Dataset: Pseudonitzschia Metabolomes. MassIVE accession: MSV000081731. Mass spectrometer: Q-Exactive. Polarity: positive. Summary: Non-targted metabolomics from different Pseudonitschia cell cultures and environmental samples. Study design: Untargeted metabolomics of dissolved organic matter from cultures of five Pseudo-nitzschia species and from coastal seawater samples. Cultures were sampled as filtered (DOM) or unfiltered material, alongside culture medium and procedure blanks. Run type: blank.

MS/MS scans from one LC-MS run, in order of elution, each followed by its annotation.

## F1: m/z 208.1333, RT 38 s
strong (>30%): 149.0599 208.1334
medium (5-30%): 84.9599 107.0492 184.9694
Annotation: Assigned ions: 149.0599 C9H9O2+, 107.0492 C7H7O+. Ion formula C12H18NO2+; adduct and structure open. (p = 1.00)

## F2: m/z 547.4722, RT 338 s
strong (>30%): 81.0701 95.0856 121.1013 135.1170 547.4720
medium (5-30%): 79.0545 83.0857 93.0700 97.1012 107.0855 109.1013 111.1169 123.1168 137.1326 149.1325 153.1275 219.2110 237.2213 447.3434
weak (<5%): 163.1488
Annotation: Fragments: 135.1170 C10H15+, 121.1013 C9H13+, 97.1012 C7H13+, 95.0856 C7H11+, 83.0857 C6H11+, 81.0701 C6H9+. Ion formula C35H63O4+; adduct and structure open. Likely class: Glycerolipids. (p = 0.99)

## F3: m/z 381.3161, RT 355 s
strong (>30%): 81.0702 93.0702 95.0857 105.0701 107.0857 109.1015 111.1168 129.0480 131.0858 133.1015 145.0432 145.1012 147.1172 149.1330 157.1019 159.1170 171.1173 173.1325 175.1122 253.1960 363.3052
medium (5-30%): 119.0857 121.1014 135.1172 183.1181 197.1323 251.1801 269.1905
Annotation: Assigned ions: 363.3052 C27H39+, 159.1170 C12H15+, 145.1012 C11H13+, 111.1168 C8H15+, 95.0857 C7H11+, 81.0702 C6H9+. Ion formula C27H41O+; adduct and structure open. Likely class: Steroids and steroid derivatives. (p = 1.00)

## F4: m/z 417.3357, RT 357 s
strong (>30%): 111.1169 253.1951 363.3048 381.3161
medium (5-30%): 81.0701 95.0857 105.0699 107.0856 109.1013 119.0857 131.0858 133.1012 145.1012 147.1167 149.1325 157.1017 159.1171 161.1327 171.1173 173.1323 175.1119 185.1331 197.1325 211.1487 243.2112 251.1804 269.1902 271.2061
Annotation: Fragments: 363.3048 C27H39+, 111.1169 C8H15+. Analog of cholestan-6-oxo-3,5-diol (LMST01010126) (CC(C)CCCC(C)C1CCC2C3CC(=O)C4(O)CC(O)CCC4(C)C3CCC12C); mass difference -2.0157, -H2. That gives C27H44O3 ([M+H]+). Treat the relationship as a lead only.
